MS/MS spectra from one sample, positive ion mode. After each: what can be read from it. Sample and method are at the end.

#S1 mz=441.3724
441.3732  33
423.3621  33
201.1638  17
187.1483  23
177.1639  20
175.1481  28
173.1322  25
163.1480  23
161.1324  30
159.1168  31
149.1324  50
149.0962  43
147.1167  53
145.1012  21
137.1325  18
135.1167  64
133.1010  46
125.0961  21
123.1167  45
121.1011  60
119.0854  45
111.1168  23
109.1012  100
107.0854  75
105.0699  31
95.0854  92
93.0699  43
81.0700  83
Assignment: Ion formula C30H49O2+; adduct and structure open. Confidence 1.00. RT 7.4 min.
Peak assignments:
441.3732 C30H49O2+ (precursor)
423.3621 C30H47O+ (loss of H2O)
201.1638 C15H21+
187.1483 C14H19+
177.1639 C13H21+
175.1481 C13H19+
173.1322 C13H17+
163.1480 C12H19+
161.1324 C12H17+
159.1168 C12H15+
149.1324 C11H17+
149.0962 C10H13O+
147.1167 C11H15+
145.1012 C11H13+
137.1325 C10H17+
135.1167 C10H15+
133.1010 C10H13+
125.0961 C8H13O+
123.1167 C9H15+
121.1011 C9H13+
119.0854 C9H11+
111.1168 C8H15+
109.1012 C8H13+
107.0854 C8H11+
105.0699 C8H9+
95.0854 C7H11+
93.0699 C7H9+
81.0700 C6H9+
Possible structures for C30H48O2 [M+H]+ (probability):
allobetulone, CC1(C)CCC23CCC4(C)C(CCC5C6(C)CCC(=O)C(C)(C)C6CCC54C)C2C1OC3, p=0.08
Betulinaldehyde, C=C(C)C1CCC2(C=O)CCC3(C)C(CCC4C5(C)CCC(O)C(C)(C)C5CCC43C)C12, p=0.04
CC1(C)CCC23CCC4(C)C(CCC5C6(C)C(=O)CCC(C)(C)C6CCC54C)C2C1OC3, p=0.04
C=C(C=O)C1CCC2(C)CCC3(C)C(CCC4C5(C)CCC(O)C(C)(C)C5CCC43C)C12, p=0.03
none of these, p=0.81

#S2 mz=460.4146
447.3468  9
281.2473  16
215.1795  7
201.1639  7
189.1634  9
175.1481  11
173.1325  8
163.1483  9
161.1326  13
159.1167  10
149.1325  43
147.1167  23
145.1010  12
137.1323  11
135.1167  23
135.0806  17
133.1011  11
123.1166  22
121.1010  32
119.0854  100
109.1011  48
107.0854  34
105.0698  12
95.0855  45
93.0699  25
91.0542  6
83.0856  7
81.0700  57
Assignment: C30H54NO2+; most likely C30H50O2 as [M+NH4]+. No structure assigned. Confidence 0.94. RT 7.4 min.
Peak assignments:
281.2473 C18H33O2+
215.1795 C16H23+
201.1639 C15H21+
189.1634 C14H21+
175.1481 C13H19+
173.1325 C13H17+
163.1483 C12H19+
161.1326 C12H17+
159.1167 C12H15+
149.1325 C11H17+
147.1167 C11H15+
145.1010 C11H13+
137.1323 C10H17+
135.1167 C10H15+
135.0806 C9H11O+
133.1011 C10H13+
123.1166 C9H15+
121.1010 C9H13+
119.0854 C9H11+
109.1011 C8H13+
107.0854 C8H11+
105.0698 C8H9+
95.0855 C7H11+
93.0699 C7H9+
91.0542 C7H7+
83.0856 C6H11+
81.0700 C6H9+
Possible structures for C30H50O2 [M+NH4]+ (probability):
diepoxysqualene, CC(=CCCC=C(C)CCC=C(C)CCC1OC1(C)C)CCC=C(C)CCC1OC1(C)C, p=0.20
CC(=CCCC=C(C)CCC1OC1(C)C)CCC=C(C)CCC=C(C)CCC1OC1(C)C, p=0.03
none of these, p=0.77

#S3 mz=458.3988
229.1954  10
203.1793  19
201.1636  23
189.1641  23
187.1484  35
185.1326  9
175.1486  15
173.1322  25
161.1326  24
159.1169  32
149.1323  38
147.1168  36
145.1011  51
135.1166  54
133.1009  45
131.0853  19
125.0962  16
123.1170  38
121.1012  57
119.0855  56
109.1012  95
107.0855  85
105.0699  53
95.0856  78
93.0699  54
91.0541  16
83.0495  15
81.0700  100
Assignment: C30H52NO2+; most likely C30H48O2 as [M+NH4]+. No structure assigned. Confidence 0.92. RT 7.4 min.
Peak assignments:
229.1954 C17H25+
203.1793 C15H23+
201.1636 C15H21+
189.1641 C14H21+
187.1484 C14H19+
185.1326 C14H17+
175.1486 C13H19+
173.1322 C13H17+
161.1326 C12H17+
159.1169 C12H15+
149.1323 C11H17+
147.1168 C11H15+
145.1011 C11H13+
135.1166 C10H15+
133.1009 C10H13+
131.0853 C10H11+
125.0962 C8H13O+
123.1170 C9H15+
121.1012 C9H13+
119.0855 C9H11+
109.1012 C8H13+
107.0855 C8H11+
105.0699 C8H9+
95.0856 C7H11+
93.0699 C7H9+
91.0541 C7H7+
83.0495 C5H7O+
81.0700 C6H9+

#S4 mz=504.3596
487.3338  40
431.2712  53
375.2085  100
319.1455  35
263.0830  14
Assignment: Ion formula C30H51NO3P+; adduct and structure open. This ion alone may not settle the call. Confidence 0.91. RT 7.5 min.
Peak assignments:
487.3338 C30H48O3P+ (loss of NH3)
431.2712 C26H40O3P+ (loss of C4H11N)
375.2085 C22H32O3P+
319.1455 C18H24O3P+
263.0830 C14H16O3P+

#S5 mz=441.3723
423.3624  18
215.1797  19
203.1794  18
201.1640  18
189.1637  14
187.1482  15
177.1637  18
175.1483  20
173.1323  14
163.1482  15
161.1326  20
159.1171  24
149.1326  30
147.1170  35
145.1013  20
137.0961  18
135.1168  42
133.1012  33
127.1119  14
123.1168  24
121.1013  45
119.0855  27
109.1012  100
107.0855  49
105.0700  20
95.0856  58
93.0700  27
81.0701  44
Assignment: Ion formula C30H49O2+; adduct and structure open. Confidence 1.00. RT 7.5 min.
Peak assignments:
423.3624 C30H47O+ (loss of H2O)
215.1797 C16H23+
203.1794 C15H23+
201.1640 C15H21+
189.1637 C14H21+
187.1482 C14H19+
177.1637 C13H21+
175.1483 C13H19+
173.1323 C13H17+
163.1482 C12H19+
161.1326 C12H17+
159.1171 C12H15+
149.1326 C11H17+
147.1170 C11H15+
145.1013 C11H13+
137.0961 C9H13O+
135.1168 C10H15+
133.1012 C10H13+
127.1119 C8H15O+
123.1168 C9H15+
121.1013 C9H13+
119.0855 C9H11+
109.1012 C8H13+
107.0855 C8H11+
105.0700 C8H9+
95.0856 C7H11+
93.0700 C7H9+
81.0701 C6H9+
Possible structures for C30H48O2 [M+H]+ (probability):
allobetulone, CC1(C)CCC23CCC4(C)C(CCC5C6(C)CCC(=O)C(C)(C)C6CCC54C)C2C1OC3, p=0.08
Betulinaldehyde, C=C(C)C1CCC2(C=O)CCC3(C)C(CCC4C5(C)CCC(O)C(C)(C)C5CCC43C)C12, p=0.04
CC1(C)CCC23CCC4(C)C(CCC5C6(C)C(=O)CCC(C)(C)C6CCC54C)C2C1OC3, p=0.04
C=C(C=O)C1CCC2(C)CCC3(C)C(CCC4C5(C)CCC(O)C(C)(C)C5CCC43C)C12, p=0.03
none of these, p=0.81

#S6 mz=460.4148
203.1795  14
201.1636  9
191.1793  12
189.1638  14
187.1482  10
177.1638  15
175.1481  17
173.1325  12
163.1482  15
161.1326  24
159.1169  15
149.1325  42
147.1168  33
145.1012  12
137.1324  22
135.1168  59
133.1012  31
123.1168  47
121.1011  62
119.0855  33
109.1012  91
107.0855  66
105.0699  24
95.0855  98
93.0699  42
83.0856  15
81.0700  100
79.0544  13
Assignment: C30H54NO2+; most likely C30H50O2 as [M+NH4]+. No structure assigned. Confidence 0.95. RT 7.5 min.
Peak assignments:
203.1795 C15H23+
201.1636 C15H21+
191.1793 C14H23+
189.1638 C14H21+
187.1482 C14H19+
177.1638 C13H21+
175.1481 C13H19+
173.1325 C13H17+
163.1482 C12H19+
161.1326 C12H17+
159.1169 C12H15+
149.1325 C11H17+
147.1168 C11H15+
145.1012 C11H13+
137.1324 C10H17+
135.1168 C10H15+
133.1012 C10H13+
123.1168 C9H15+
121.1011 C9H13+
119.0855 C9H11+
109.1012 C8H13+
107.0855 C8H11+
105.0699 C8H9+
95.0855 C7H11+
93.0699 C7H9+
83.0856 C6H11+
81.0700 C6H9+
79.0544 C6H7+
Possible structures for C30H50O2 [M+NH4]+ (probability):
diepoxysqualene, CC(=CCCC=C(C)CCC=C(C)CCC1OC1(C)C)CCC=C(C)CCC1OC1(C)C, p=0.20
CC(=CCCC=C(C)CCC1OC1(C)C)CCC=C(C)CCC=C(C)CCC1OC1(C)C, p=0.03
none of these, p=0.77

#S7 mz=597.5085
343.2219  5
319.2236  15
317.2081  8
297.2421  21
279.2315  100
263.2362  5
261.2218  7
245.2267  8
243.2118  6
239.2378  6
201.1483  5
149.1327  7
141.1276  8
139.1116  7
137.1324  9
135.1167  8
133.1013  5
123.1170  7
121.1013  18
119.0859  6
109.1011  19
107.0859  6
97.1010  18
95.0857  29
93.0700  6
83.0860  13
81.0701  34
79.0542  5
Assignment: C36H69O6+; most likely C36H68O6 as [M+H]+. No structure assigned. Confidence 0.72. RT 7.5 min.
Peak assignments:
297.2421 C18H33O3+
279.2315 C18H31O2+
263.2362 C18H31O+
261.2218 C18H29O+
245.2267 C18H29+
239.2378 C16H31O+
201.1483 C11H21O3+
149.1327 C11H17+
141.1276 C9H17O+
139.1116 C9H15O+
137.1324 C10H17+
135.1167 C10H15+
133.1013 C10H13+
123.1170 C9H15+
121.1013 C9H13+
119.0859 C9H11+
109.1011 C8H13+
107.0859 C8H11+
97.1010 C7H13+
95.0857 C7H11+
93.0700 C7H9+
83.0860 C6H11+
81.0701 C6H9+
79.0542 C6H7+

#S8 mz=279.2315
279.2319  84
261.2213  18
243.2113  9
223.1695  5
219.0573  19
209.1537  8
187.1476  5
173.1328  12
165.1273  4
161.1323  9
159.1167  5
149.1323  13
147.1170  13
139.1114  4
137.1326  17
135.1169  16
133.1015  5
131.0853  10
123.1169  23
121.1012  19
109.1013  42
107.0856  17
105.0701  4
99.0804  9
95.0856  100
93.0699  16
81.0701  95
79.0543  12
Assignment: [M+H]+ of FA 18:3, C18H30O2; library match, given at the level the spectrum supports. May be an in-source fragment of S7. RT 7.6 min.
Peak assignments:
279.2319 C18H31O2+ (precursor)
261.2213 C18H29O+ (loss of H2O)
243.2113 C18H27+ (loss of 2 H2O)
223.1695 C14H23O2+ (loss of C4H8)
209.1537 C13H21O2+ (loss of C5H10)
161.1323 C12H17+
149.1323 C11H17+
147.1170 C11H15+
137.1326 C10H17+
135.1169 C10H15+
133.1015 C10H13+
131.0853 C10H11+
123.1169 C9H15+
121.1012 C9H13+
109.1013 C8H13+
107.0856 C8H11+
105.0701 C8H9+
95.0856 C7H11+
93.0699 C7H9+
81.0701 C6H9+
79.0543 C6H7+

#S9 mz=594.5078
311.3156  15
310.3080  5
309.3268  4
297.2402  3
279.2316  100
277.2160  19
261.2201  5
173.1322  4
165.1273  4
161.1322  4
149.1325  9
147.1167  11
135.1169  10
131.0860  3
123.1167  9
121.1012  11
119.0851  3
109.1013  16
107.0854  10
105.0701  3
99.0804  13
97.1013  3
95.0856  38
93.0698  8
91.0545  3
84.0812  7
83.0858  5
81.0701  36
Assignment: C36H68NO5+; most likely C36H64O5 as [M+NH4]+. No structure assigned. Confidence 0.93. RT 7.6 min.
Peak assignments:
279.2316 C18H31O2+
277.2160 C18H29O2+
161.1322 C12H17+
149.1325 C11H17+
147.1167 C11H15+
135.1169 C10H15+
123.1167 C9H15+
121.1012 C9H13+
109.1013 C8H13+
107.0854 C8H11+
99.0804 C6H11O+
95.0856 C7H11+
93.0698 C7H9+
83.0858 C6H11+
81.0701 C6H9+

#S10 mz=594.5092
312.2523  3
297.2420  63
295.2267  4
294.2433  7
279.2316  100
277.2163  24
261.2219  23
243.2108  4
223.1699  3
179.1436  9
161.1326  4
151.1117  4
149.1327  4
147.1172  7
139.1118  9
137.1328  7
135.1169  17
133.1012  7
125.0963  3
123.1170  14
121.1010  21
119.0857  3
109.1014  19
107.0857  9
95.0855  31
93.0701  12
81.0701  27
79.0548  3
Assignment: C36H68NO5+; most likely C36H64O5 as [M+NH4]+. No structure assigned. Confidence 0.96. RT 7.8 min.
Peak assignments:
297.2420 C18H33O3+
295.2267 C18H31O3+
294.2433 C18H32NO2+
279.2316 C18H31O2+
277.2163 C18H29O2+
261.2219 C18H29O+
243.2108 C18H27+
179.1436 C12H19O+
161.1326 C12H17+
147.1172 C11H15+
139.1118 C9H15O+
137.1328 C10H17+
135.1169 C10H15+
133.1012 C10H13+
123.1170 C9H15+
121.1010 C9H13+
109.1014 C8H13+
107.0857 C8H11+
95.0855 C7H11+
93.0701 C7H9+
81.0701 C6H9+

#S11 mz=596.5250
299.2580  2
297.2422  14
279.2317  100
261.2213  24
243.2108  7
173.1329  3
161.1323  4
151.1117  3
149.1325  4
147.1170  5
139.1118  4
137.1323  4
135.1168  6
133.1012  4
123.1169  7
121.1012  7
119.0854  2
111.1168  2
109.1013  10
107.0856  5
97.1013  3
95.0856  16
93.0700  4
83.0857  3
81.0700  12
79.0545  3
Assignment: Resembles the [M+NH4]+ spectrum of *OC1CCC2(C)C(CCC3C2CC(=O)C2(C)C(C(C)CCC(=O)O)CCC32)C1 with * = one 18:1 acyl chain (m/z 672.5562); the precursor differs by -C6H4. 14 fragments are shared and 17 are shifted. So [M+NH4]+ of C36H66O5. Treat the relationship as a lead only. RT 7.9 min.
Peak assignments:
297.2422 C18H33O3+
279.2317 C18H31O2+
261.2213 C18H29O+
243.2108 C18H27+
173.1329 C13H17+
161.1323 C12H17+
151.1117 C10H15O+
149.1325 C11H17+
147.1170 C11H15+
137.1323 C10H17+
135.1168 C10H15+
133.1012 C10H13+
123.1169 C9H15+
121.1012 C9H13+
119.0854 C9H11+
111.1168 C8H15+
109.1013 C8H13+
107.0856 C8H11+
97.1013 C7H13+
95.0856 C7H11+
93.0700 C7H9+
83.0857 C6H11+
81.0700 C6H9+

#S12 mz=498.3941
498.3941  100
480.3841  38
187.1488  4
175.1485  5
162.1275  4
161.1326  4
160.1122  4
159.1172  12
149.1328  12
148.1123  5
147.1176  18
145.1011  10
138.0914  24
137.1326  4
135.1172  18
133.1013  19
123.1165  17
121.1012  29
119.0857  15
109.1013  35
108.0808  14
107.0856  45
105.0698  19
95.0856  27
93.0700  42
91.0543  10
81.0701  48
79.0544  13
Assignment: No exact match. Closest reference: Protopanaxatriol, CC(C)=CCCC(C)(O)C1CCC2(C)C1C(O)CC1C3(C)CCC(O)C(C)(C)C3C(O)CC12C ([M+H-2H2O]+ 441.3727), shifted by +57.0215 (+C2H3NO). 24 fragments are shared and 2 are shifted. Ion formula C32H52NO3+. The link is tentative. RT 8.1 min.
Peak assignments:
498.3941 C32H52NO3+ (precursor)
480.3841 C32H50NO2+ (loss of H2O)
187.1488 C14H19+
175.1485 C13H19+
161.1326 C12H17+
159.1172 C12H15+
149.1328 C11H17+
147.1176 C11H15+
145.1011 C11H13+
138.0914 C8H12NO+
137.1326 C10H17+
135.1172 C10H15+
133.1013 C10H13+
123.1165 C9H15+
121.1012 C9H13+
119.0857 C9H11+
109.1013 C8H13+
107.0856 C8H11+
105.0698 C8H9+
95.0856 C7H11+
93.0700 C7H9+
91.0543 C7H7+
81.0701 C6H9+
79.0544 C6H7+

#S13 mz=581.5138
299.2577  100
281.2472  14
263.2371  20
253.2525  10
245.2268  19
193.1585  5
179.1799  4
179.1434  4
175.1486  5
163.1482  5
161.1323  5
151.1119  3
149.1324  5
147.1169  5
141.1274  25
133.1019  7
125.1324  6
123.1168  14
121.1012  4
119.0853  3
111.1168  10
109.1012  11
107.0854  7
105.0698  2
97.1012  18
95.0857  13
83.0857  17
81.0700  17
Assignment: Best ion formula, uncertain: C36H69O5+. This ion alone may not settle the call. Confidence 0.89. RT 8.1 min.
Peak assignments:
299.2577 C18H35O3+
281.2472 C18H33O2+
263.2371 C18H31O+
253.2525 C17H33O+
245.2268 C18H29+
193.1585 C13H21O+
179.1799 C13H23+
179.1434 C12H19O+
175.1486 C13H19+
163.1482 C12H19+
161.1323 C12H17+
149.1324 C11H17+
147.1169 C11H15+
141.1274 C9H17O+
133.1019 C10H13+
125.1324 C9H17+
123.1168 C9H15+
121.1012 C9H13+
111.1168 C8H15+
109.1012 C8H13+
107.0854 C8H11+
97.1012 C7H13+
95.0857 C7H11+
83.0857 C6H11+
81.0700 C6H9+

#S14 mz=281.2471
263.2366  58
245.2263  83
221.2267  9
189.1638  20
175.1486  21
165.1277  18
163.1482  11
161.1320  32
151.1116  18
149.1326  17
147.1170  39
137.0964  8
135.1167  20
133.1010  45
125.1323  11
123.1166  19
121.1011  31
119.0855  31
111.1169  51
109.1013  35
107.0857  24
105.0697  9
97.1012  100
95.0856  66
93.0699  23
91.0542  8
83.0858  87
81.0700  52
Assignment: Ion formula C18H33O2+; adduct and structure open. Class: Fatty Acyls. Confidence 1.00. RT 8.3 min.
Peak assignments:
263.2366 C18H31O+ (loss of H2O)
245.2263 C18H29+ (loss of 2 H2O)
221.2267 C16H29+ (loss of C2H4O2)
165.1277 C11H17O+
163.1482 C12H19+
151.1116 C10H15O+
149.1326 C11H17+
147.1170 C11H15+
137.0964 C9H13O+
135.1167 C10H15+
133.1010 C10H13+
125.1323 C9H17+
123.1166 C9H15+
121.1011 C9H13+
119.0855 C9H11+
111.1169 C8H15+
109.1013 C8H13+
107.0857 C8H11+
105.0697 C8H9+
97.1012 C7H13+
95.0856 C7H11+
93.0699 C7H9+
91.0542 C7H7+
83.0858 C6H11+
81.0700 C6H9+

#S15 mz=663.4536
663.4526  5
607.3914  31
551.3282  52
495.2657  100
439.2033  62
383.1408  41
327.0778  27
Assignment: Tris(2,4-di-tert-butylphenyl)phosphate, C42H63O4P, [M+H]+, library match (level 2). SMILES CC(C)(C)c1ccc(OP(=O)(Oc2ccc(C(C)(C)C)cc2C(C)(C)C)Oc2ccc(C(C)(C)C)cc2C(C)(C)C)c(C(C)(C)C)c1 Regioisomers cannot be ruled out by MS2. RT 8.7 min.
Peak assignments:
663.4526 C42H64O4P+ (precursor)
607.3914 C38H56O4P+ (loss of C4H8)
551.3282 C34H48O4P+
495.2657 C30H40O4P+
439.2033 C26H32O4P+
383.1408 C22H24O4P+

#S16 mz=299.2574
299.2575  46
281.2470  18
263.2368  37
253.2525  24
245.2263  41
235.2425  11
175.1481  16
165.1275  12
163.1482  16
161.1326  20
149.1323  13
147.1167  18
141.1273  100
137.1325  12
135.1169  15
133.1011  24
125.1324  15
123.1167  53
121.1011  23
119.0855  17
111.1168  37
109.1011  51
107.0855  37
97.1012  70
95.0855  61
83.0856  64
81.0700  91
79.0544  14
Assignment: Ion formula C18H35O3+; adduct and structure open. Confidence 1.00. RT 9.8 min.
Peak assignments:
299.2575 C18H35O3+ (precursor)
281.2470 C18H33O2+ (loss of H2O)
263.2368 C18H31O+ (loss of 2 H2O)
253.2525 C17H33O+ (loss of CH2O2)
245.2263 C18H29+ (loss of 3 H2O)
235.2425 C17H31+ (loss of CH2O2 + H2O)
163.1482 C12H19+
161.1326 C12H17+
149.1323 C11H17+
147.1167 C11H15+
141.1273 C9H17O+
137.1325 C10H17+
135.1169 C10H15+
133.1011 C10H13+
125.1324 C9H17+
123.1167 C9H15+
121.1011 C9H13+
119.0855 C9H11+
111.1168 C8H15+
109.1011 C8H13+
107.0855 C8H11+
97.1012 C7H13+
95.0855 C7H11+
83.0856 C6H11+
81.0700 C6H9+
79.0544 C6H7+

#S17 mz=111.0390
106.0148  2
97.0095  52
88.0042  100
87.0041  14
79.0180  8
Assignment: No annotation. RT 9.8 min.

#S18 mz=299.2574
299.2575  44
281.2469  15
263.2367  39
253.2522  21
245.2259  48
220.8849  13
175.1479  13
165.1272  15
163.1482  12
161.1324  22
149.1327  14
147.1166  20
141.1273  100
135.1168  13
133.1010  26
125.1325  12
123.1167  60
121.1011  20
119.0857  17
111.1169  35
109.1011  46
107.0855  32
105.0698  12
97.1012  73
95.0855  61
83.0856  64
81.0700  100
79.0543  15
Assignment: Ion formula C18H35O3+; adduct and structure open. Confidence 1.00. RT 9.9 min.
Peak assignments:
299.2575 C18H35O3+ (precursor)
281.2469 C18H33O2+ (loss of H2O)
263.2367 C18H31O+ (loss of 2 H2O)
253.2522 C17H33O+ (loss of CH2O2)
245.2259 C18H29+ (loss of 3 H2O)
163.1482 C12H19+
161.1324 C12H17+
149.1327 C11H17+
147.1166 C11H15+
141.1273 C9H17O+
135.1168 C10H15+
133.1010 C10H13+
125.1325 C9H17+
123.1167 C9H15+
121.1011 C9H13+
119.0857 C9H11+
111.1169 C8H15+
109.1011 C8H13+
107.0855 C8H11+
105.0698 C8H9+
97.1012 C7H13+
95.0855 C7H11+
83.0856 C6H11+
81.0700 C6H9+
79.0543 C6H7+

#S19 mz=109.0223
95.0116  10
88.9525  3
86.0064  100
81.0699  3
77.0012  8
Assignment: Unknown. RT 9.9 min.

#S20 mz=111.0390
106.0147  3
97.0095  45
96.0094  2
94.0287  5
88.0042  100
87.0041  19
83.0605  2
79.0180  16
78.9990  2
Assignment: Unknown. RT 9.9 min.

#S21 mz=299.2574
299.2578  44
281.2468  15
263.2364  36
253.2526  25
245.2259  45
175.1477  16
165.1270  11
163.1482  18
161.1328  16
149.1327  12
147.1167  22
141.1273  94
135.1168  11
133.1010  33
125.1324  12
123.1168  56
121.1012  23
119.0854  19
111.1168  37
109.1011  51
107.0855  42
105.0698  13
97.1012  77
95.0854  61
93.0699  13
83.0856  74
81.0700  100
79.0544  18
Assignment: Ion formula C18H35O3+; adduct and structure open. Confidence 1.00. RT 10.0 min.
Peak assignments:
299.2578 C18H35O3+ (precursor)
281.2468 C18H33O2+ (loss of H2O)
263.2364 C18H31O+ (loss of 2 H2O)
253.2526 C17H33O+ (loss of CH2O2)
245.2259 C18H29+ (loss of 3 H2O)
163.1482 C12H19+
161.1328 C12H17+
149.1327 C11H17+
147.1167 C11H15+
141.1273 C9H17O+
135.1168 C10H15+
133.1010 C10H13+
125.1324 C9H17+
123.1168 C9H15+
121.1012 C9H13+
119.0854 C9H11+
111.1168 C8H15+
109.1011 C8H13+
107.0855 C8H11+
105.0698 C8H9+
97.1012 C7H13+
95.0854 C7H11+
93.0699 C7H9+
83.0856 C6H11+
81.0700 C6H9+
79.0544 C6H7+

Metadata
Organism: Homo sapiens
MS platform: Q Exactive
Preparation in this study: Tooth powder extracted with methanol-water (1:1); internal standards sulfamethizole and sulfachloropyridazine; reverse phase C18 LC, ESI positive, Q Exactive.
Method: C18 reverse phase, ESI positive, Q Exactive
Extract: methanol-water (1:1)
Clinical group: no disease reported
Material: tooth powder
Data set: phase2 1000 teeth
Tags: Teeth, Stains
Repository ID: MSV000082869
